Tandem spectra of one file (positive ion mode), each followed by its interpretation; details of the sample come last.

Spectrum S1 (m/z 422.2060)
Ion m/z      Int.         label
318.122      1000         C19H16N3O2+
266.092      976          C15H12N3O2+
336.132      950
306.123      717          C18H16N3O2+
334.153      471          C20H20N3O2+
278.092      323          C16H12N3O2+
320.137      257
308.139      250          C18H18N3O2+
69.070       232          C5H9+
348.132      224
What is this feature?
Ion C24H28N3O4+, likely [M+H]+ of C24H27N3O4; structure open. Likely class: Indoles and derivatives. (p = 0.98). tR 8.6 min.

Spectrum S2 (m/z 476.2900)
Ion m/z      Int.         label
262.158      1000         C19H20N+
280.169      898          C19H22NO+
392.194      372
348.232      369          C24H30NO+
194.097      354          C14H12N+
330.221      252          C24H28N+
276.174      212          C20H22N+
290.189      194          C21H24N+
292.169      130          C20H22NO+
334.152      127
Best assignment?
Ion C29H38N3O3+, likely [M+H]+ of C29H37N3O3; structure open. (p = 0.94). tR 8.7 min.

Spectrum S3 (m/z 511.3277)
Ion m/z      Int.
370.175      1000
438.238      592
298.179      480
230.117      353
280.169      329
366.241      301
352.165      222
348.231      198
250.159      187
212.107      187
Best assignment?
No annotation. tR 8.7 min.

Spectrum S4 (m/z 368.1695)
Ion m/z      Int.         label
215.143      1000         C15H19O+
287.127      636          C17H19O4+
259.132      431          C16H19O3+
241.122      114          C16H17O2+
216.147      111
288.130      95
173.095      85           C12H13O+
305.136      83
261.148      70           C16H21O3+
231.138      70           C15H19O2+
Which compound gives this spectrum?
Ion C18H26NO7+, likely [M+NH4]+ of C18H22O7; structure open. (p = 0.97). tR 8.7 min.

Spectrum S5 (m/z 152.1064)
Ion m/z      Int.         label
73.065       1000         C4H9O+
89.060       528
135.101      408
59.050       243          C3H7O+
117.091      185
91.054       139          C7H7+
93.070       72           C7H9+
117.070      62           C9H9+
88.004       52
69.034       51           C4H5O+
What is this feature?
Composition C9H14NO+; not identified further. (p = 0.94). tR 8.7 min.

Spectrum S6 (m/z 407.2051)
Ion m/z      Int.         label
259.132      1000         C16H19O3+
333.132      708          C18H21O6+
243.137      536          C16H19O2+
241.122      478          C16H17O2+
215.143      467          C15H19O+
231.137      387          C15H19O2+
217.085      370          C13H13O3+
287.127      365          C17H19O4+
261.148      355          C16H21O3+
320.138      295
Identity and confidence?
Ion C22H31O7+, likely [M+H]+ of C22H30O7; structure open. (p = 0.93). tR 8.8 min.

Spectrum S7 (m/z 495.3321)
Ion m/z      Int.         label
264.174      1000         C19H22N+
336.169      979
422.243      843          C25H32N3O3+
196.112      678          C14H14N+
354.179      523
332.236      343          C21H32O3+•
404.233      234          C27H32O3+•
276.174      225          C20H22N+
423.245      185
350.247      167
What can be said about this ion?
Ion C29H43N4O3+, likely [M+NH4]+ of C29H39N3O3; structure open. (p = 0.99). tR 8.8 min.

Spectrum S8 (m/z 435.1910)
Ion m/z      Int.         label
214.086      1000         C13H12NO2+
117.070      327          C9H9+
194.117      223          C11H16NO2+
134.096      205          C9H12N+
95.013       190          C5H3O2+
114.091      163          C6H12NO+
215.090      109
177.091      86           C11H13O2+
91.054       60           C7H7+
171.081      56           C12H11O+
Best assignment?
Composition C25H27N2O5+; not identified further. (p = 1.00). tR 8.9 min.

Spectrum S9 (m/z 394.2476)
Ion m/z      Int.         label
270.123      1000         C15H16N3O2+
338.184      674
198.127      571          C14H16N+
266.190      278          C19H24N+
211.135      244          C15H17N+•
130.065      212          C9H8N+
210.127      133          C15H16N+
69.070       116          C5H9+
339.188      103
271.126      100
Annotation?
Ion C24H32N3O2+, likely [M+H]+ of C24H31N3O2; structure open. Likely class: Carboxylic acids and derivatives. (p = 1.00). tR 8.9 min.
Possible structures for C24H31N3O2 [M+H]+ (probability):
  tardioxopiperazine A, C=CC(C)(C)c1[nH]c2ccc(CC=C(C)C)cc2c1CC1N=C(O)C(C)N=C1O (0.24)
  C=CC(C)(C)c1[nH]c2c(CC=C(C)C)cccc2c1CC1NC(=O)C(C)NC1=O (0.20)
  CC(C)=CCC12CC3C(=O)NC(C)C(=O)N3C1(CC=C(C)C)Nc1ccccc12 (0.05)
  CC(C)=CCN1c2ccccc2C2(CC=C(C)C)CC3C(=O)NC(C)C(=O)N3C12 (0.04)
  none of these (0.47)

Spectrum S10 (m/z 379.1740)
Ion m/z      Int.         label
259.132      1000         C16H19O3+
243.137      632          C16H19O2+
215.143      601          C15H19O+
241.122      584          C16H17O2+
261.148      552          C16H21O3+
333.132      487          C18H21O6+
231.138      476          C15H19O2+
217.085      458          C13H13O3+
287.127      379          C17H19O4+
213.127      362          C15H17O+
Identity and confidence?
Ion C20H27O7+, likely [M+H]+ of C20H26O7; structure open. (p = 0.96). tR 9.0 min.

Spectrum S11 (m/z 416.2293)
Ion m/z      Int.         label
416.230      1000         C24H31N3NaO2+ precursor
119.049      875          C8H7O+
152.107      309          C9H14NO+
117.070      306          C9H9+
238.123      100          C16H16NO+
289.142      90
91.055       61           C7H7+
356.003      57
270.036      53
57.071       44           C4H9+
What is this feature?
Ion C24H31N3NaO2+, likely [M+Na]+ of C24H31N3O2; structure open. This ion alone may not settle the call. (p = 0.92). tR 9.0 min.

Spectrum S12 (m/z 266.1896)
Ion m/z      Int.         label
210.127      1000         C15H16N+
266.190      990          C19H24N+ precursor
195.104      120          C14H13N+•
238.097      106
251.166      106          C18H21N+•
211.131      100
223.135      94
197.120      91
198.127      91           C14H16N+
224.142      82
Best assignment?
Composition C19H24N+; not identified further. (p = 0.99). tR 9.0 min.

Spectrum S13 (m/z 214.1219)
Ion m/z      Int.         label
196.112      1000         C14H14N+
214.122      298          C14H16NO+ precursor
156.081      168          C11H10N+
172.169      119
181.088      106          C13H11N+•
186.127      97           C13H16N+
197.116      68
172.112      56           C12H14N+
184.112      49           C13H14N+
127.112      26
Which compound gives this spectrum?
Composition C14H16NO+; not identified further. (p = 1.00). tR 9.1 min.

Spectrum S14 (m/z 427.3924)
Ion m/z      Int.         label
191.179      1000         C14H23+
95.086       614          C7H11+
137.132      446          C10H17+
109.101      370          C8H13+
149.132      351          C11H17+
81.070       318          C6H9+
135.117      299          C10H15+
163.148      256          C12H19+
123.117      252          C9H15+
121.101      191          C9H13+
What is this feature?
Ion C30H51O+, likely [M+H]+ of C30H50O; structure open. Likely class: Prenol lipids. (p = 0.94). tR 9.1 min.
Possible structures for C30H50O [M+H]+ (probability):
  Friedelin, CC1C(=O)CCC2C1(C)CCC1C2(C)CCC2(C)C3CC(C)(C)CCC3(C)CCC12C (0.48)
  Germanicol, CC1(C)C=C2C3CCC4C5(C)CCC(O)C(C)(C)C5CCC4(C)C3(C)CCC2(C)CC1 (0.08)
  CC1C(=O)CCC2C1(C)CCC1(C)C3(C)CCC4(C)CCC(C)(C)CC4C3CCC21C (0.05)
  CC1CC(C)(C)CC2C1CCC1(C)C3CCC4(C)C(C)C(=O)CCC4C3(C)CCC21C (0.03)
  none of these (0.36)

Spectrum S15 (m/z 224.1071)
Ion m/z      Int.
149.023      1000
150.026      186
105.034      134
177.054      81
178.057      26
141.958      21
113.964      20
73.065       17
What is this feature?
Unknown. tR 9.1 min.

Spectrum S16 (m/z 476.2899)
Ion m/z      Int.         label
404.233      1000         C25H30N3O2+
348.231      938          C24H30NO+
322.153      925
280.169      913          C19H22NO+
336.169      827
334.153      802
420.228      720          C25H30N3O3+
262.158      672          C19H20N+
352.164      591
69.070       590          C5H9+
Best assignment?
Ion C29H38N3O3+, likely [M+H]+ of C29H37N3O3; structure open. (p = 0.99). tR 9.1 min.

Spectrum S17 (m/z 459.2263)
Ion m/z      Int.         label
119.049      1000         C8H7O+
117.070      313          C9H9+
194.117      228          C11H16NO2+
134.096      194          C9H12N+
91.055       102          C7H7+
238.122      97           C16H16NO+
177.091      75           C11H13O2+
264.174      64           C19H22N+
120.052      48
118.073      17
What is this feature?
Ion C28H31N2O4+, likely [M+H]+ of C28H30N2O4; structure open. Likely class: Carboxylic acids and derivatives. (p = 1.00). tR 9.1 min.
Possible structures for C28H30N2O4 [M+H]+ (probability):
  CC(=O)OCC(Cc1ccccc1)NC(=O)C(Cc1ccccc1)NC(=O)c1ccc(C)cc1 (in silico) (0.17)
  none of these (0.83)

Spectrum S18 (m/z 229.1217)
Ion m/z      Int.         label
229.121      1000         C15H17O2+ precursor
187.075      679          C12H11O2+
159.080      375          C11H11O+
201.127      373          C14H17O+
95.086       221          C7H11+
145.065      182          C10H9O+
81.071       178          C6H9+
108.045      71
119.086      65           C9H11+
109.101      56           C8H13+
Best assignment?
Composition C15H17O2+; not identified further. (p = 1.00). tR 9.2 min.

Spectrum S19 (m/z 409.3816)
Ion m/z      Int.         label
191.179      1000         C14H23+
109.101      880          C8H13+
95.086       873          C7H11+
149.132      575          C11H17+
123.117      542          C9H15+
163.148      541          C12H19+
217.195      491          C16H25+
81.070       439          C6H9+
121.101      389          C9H13+
135.117      389          C10H15+
What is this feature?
Composition C30H49+; not identified further. (p = 1.00). tR 9.2 min.

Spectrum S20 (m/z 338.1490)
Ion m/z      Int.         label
266.092      1000         C15H12N3O2+
320.138      448          C19H18N3O2+
211.135      324          C15H17N+•
338.149      251          C19H20N3O3+ precursor
270.123      158          C15H16N3O2+
267.096      133
238.097      127          C14H12N3O+
282.123      120          C16H16N3O2+
278.092      109          C16H12N3O2+
292.144      99           C18H18N3O+
Identity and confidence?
Composition C19H20N3O3+; not identified further. May be an in-source fragment. (p = 1.00). tR 9.2 min.

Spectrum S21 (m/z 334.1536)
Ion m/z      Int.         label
334.153      1000         C20H20N3O2+ precursor
278.092      325          C16H12N3O2+
229.122      199          C15H17O2+
266.092      171          C15H12N3O2+
209.120      170          C15H15N+•
196.111      132          C14H14N+
208.112      130          C15H14N+
306.159      119          C19H20N3O+
319.130      109          C19H17N3O2+•
194.096      104          C14H12N+
Identity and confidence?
Composition C20H20N3O2+; not identified further. May be an in-source fragment. (p = 0.97). tR 9.2 min.

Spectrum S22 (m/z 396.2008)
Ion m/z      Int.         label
333.132      1000         C18H21O6+
259.132      544          C16H19O3+
351.142      373          C18H23O7+
261.148      226          C16H21O3+
287.127      226          C17H19O4+
215.143      189          C15H19O+
243.137      184          C16H19O2+
231.137      177          C15H19O2+
241.122      174
217.086      150          C13H13O3+
Which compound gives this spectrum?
Ion C20H30NO7+, likely [M+NH4]+ of C20H26O7; structure open. (p = 0.98). tR 9.2 min.

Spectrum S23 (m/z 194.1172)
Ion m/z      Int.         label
117.070      1000         C9H9+
89.060       561
91.055       413          C7H7+
194.117      401          C11H16NO2+ precursor
59.050       215          C3H7O+
134.097      202          C9H12N+
177.091      82           C11H13O2+
101.060      68           C5H9O2+
87.045       66           C4H7O2+
135.117      62           C10H15+
What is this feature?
Composition C11H16NO2+; not identified further. (p = 1.00). tR 9.3 min.

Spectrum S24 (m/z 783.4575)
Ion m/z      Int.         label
324.169      1000
256.107      813          C14H14N3O2+
268.108      435          C15H14N3O2+
336.169      329
323.161      241          C17H19N6O+
69.070       113          C5H9+
266.092      105          C15H12N3O2+
325.172      88
255.100      86           C12H11N6O+
334.153      70
Best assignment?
Composition C48H59N6O4+; not identified further. (p = 0.98). tR 9.3 min.
Possible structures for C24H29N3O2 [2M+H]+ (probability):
  Neoechinulin D, C=CC(C)(C)c1[nH]c2cc(CC=C(C)C)ccc2c1C=C1N=C(O)C(C)N=C1O (0.18)
  isoechinulin A, C=CC(C)(C)c1[nH]c2ccc(CC=C(C)C)cc2c1C=C1NC(=O)C(C)NC1=O (0.14)
  variecolorin G, C=CC(C)(C)c1[nH]c2c(CC=C(C)C)cccc2c1C=C1N=C(O)C(C)N=C1O (0.03)
  none of these (0.65)

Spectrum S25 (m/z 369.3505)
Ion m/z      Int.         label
149.132      1000         C11H17+
109.101      545          C8H13+
95.086       499          C7H11+
81.070       496          C6H9+
163.148      438          C12H19+
123.117      340          C9H15+
369.350      317          C27H45+ precursor
107.086      224          C8H11+
161.133      200          C12H17+
135.117      196          C10H15+
Best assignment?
Composition C27H45+; not identified further. (p = 1.00). tR 9.3 min.

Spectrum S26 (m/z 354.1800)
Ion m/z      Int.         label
227.130      1000         C15H17NO+•
354.180      444          C20H24N3O3+ precursor
282.124      205          C16H16N3O2+
228.135      158
226.123      105          C15H16NO+
254.129      94           C15H16N3O+
336.171      85           C20H22N3O2+
209.120      78
270.123      73           C15H16N3O2+
269.116      72
Annotation?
Tentative composition C20H24N3O3+. (p = 0.51). tR 9.4 min.

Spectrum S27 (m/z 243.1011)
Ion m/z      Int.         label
243.101      1000         C15H15O3+ precursor
201.054      993          C12H9O3+
215.106      125          C14H15O2+
225.090      110          C15H13O2+
197.096      105          C14H13O+
188.046      91
71.086       87
109.101      84
173.062      77
81.070       76           C6H9+
What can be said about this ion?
Composition C15H15O3+; not identified further. (p = 1.00). tR 9.4 min.

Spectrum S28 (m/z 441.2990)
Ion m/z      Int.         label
268.181      1000         C19H24O+•
441.299      715          C28H41O4+ precursor
267.174      392          C19H23O+
390.217      347
269.186      210
322.154      145
97.065       106          C6H9O+
396.201      104
391.219      97
213.127      75           C15H17O+
What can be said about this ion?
Composition C28H41O4+; not identified further. (p = 0.94). tR 9.4 min.

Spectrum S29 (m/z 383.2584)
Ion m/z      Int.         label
115.075      1000         C6H11O2+
383.260      315          C25H35O3+ precursor
97.065       306          C6H9O+
365.247      194          C25H33O2+
269.190      161          C19H25O+
211.148      153          C16H19+
69.071       52           C5H9+
81.070       36
287.022      35
241.159      35
Best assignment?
Precursor ion composition C25H35O3+; no structure assigned. tR 9.5 min.

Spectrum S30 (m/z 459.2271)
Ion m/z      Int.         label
119.049      1000         C8H7O+
117.070      299          C9H9+
238.122      213          C16H16NO+
194.117      187          C11H16NO2+
134.096      161          C9H12N+
91.055       75           C7H7+
177.091      68           C11H13O2+
120.053      64
404.234      39
264.174      34
Which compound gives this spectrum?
Ion C28H31N2O4+, likely [M+H]+ of C28H30N2O4; structure open. (p = 0.99). tR 9.5 min.
Possible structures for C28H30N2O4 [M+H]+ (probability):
  CC(=O)OCC(Cc1ccccc1)NC(=O)C(Cc1ccccc1)NC(=O)c1ccc(C)cc1 (in silico) (0.17)
  none of these (0.83)

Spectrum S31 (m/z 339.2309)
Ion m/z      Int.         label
339.230      1000         C23H31O2+ precursor
321.220      219          C23H29O+
263.179      171          C20H23+
213.127      146          C15H17O+
281.190      133          C20H25O+
227.142      117          C16H19O+
195.117      116          C15H15+
266.166      100          C19H22O+•
241.158      79           C17H21O+
251.179      76           C19H23+
Which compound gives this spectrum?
Composition C23H31O2+; not identified further. (p = 0.96). tR 9.5 min.

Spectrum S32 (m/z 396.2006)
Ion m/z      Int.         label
333.132      1000         C18H21O6+
259.132      762          C16H19O3+
351.143      376          C18H23O7+
287.127      261          C17H19O4+
215.142      233          C15H19O+
243.137      227          C16H19O2+
261.148      219          C16H21O3+
241.121      211
217.085      182          C13H13O3+
231.138      152          C15H19O2+
Best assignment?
Ion C20H30NO7+, likely [M+NH4]+ of C20H26O7; structure open. (p = 0.98). tR 9.6 min.

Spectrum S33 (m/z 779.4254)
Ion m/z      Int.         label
322.154      1000
254.092      880          C14H12N3O2+
266.092      480          C15H12N3O2+
334.153      369          C18H18N6O+•
321.146      199          C17H17N6O+
69.070       193          C5H9+
323.157      89
253.084      88           C12H9N6O+
390.217      77
255.095      59
Identity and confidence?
Composition C48H55N6O4+; not identified further. Likely class: Indoles and derivatives. (p = 0.98). tR 9.6 min.
Possible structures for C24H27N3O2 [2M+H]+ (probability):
  C=CC(C)(C)c1[nH]c2cc(CC=C(C)C)ccc2c1C=c1nc(O)c(=C)nc1O (0.21)
  C=CC(C)(C)c1[nH]c2ccc(CC=C(C)C)cc2c1C=c1nc(O)c(=C)[nH]c1=O (0.07)
  C=CC(C)(C)c1[nH]c2c(CC=C(C)C)cccc2c1C=c1nc(O)c(=C)[nH]c1=O (0.06)
  none of these (0.66)

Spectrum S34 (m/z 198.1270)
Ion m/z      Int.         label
198.128      1000         C14H16N+ precursor
69.070       515          C5H9+
74.097       235
111.117      211
115.964      78
83.086       69           C6H11+
95.086       55           C7H11+
67.055       51           C5H7+
55.055       45           C4H7+
138.861      45
Annotation?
Precursor ion composition C14H16N+; no structure assigned. tR 9.8 min.

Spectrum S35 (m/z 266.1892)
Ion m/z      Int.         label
266.190      1000         C19H24N+ precursor
210.127      539          C15H16N+
98.984       80
198.127      73           C14H16N+
223.135      66           C16H17N+•
211.131      65
195.104      61           C14H13N+•
197.120      58           C14H15N+•
238.097      57
224.142      29           C16H18N+
Which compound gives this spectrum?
Composition C19H24N+; not identified further. (p = 0.99). tR 9.8 min.

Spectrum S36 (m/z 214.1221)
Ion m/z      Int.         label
196.112      1000         C14H14N+
214.124      427          C14H16NO+ precursor
95.086       130          C7H11+
201.831      100
81.070       89           C6H9+
67.055       87           C5H7+
176.177      80
What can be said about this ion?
Composition C14H16NO+; not identified further. (p = 1.00). tR 9.8 min.

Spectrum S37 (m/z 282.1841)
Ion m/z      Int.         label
196.112      1000         C14H14N+
214.122      905          C14H16NO+
69.071       542          C5H9+
282.185      413          C19H24NO+ precursor
224.143      218          C16H18N+
156.081      131          C11H10N+
264.174      126          C19H22N+
197.116      58
226.122      39
150.027      37
Which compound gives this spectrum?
Composition C19H24NO+; not identified further. (p = 0.99). tR 9.9 min.

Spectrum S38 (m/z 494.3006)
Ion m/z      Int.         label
282.185      1000         C19H24NO+
128.058      280
339.157      272          C19H21N3O3+•
226.123      262          C15H16NO+
334.251      92
283.189      76
352.163      75
294.185      71           C20H24NO+
399.962      59
291.684      52
Which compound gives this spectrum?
Ion C29H40N3O4+, likely [M+H]+ of C29H39N3O4; structure open. (p = 0.95). tR 10.0 min.
Possible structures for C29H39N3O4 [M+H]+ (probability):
  C=CC(C)(C)C(=O)Nc1c(CC=C(C)C)cc(CC=C(C)C)cc1C(=O)CC1NC(=O)C(C)NC1=O (0.16)
  none of these (0.84)

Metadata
Organisms in the study include: Bacteria, Fungi
Acquired on: Q Exactive Plus
Material: building material coupon swab
Setting: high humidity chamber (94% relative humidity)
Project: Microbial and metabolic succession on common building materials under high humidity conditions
Tags: metabolomics, built environment
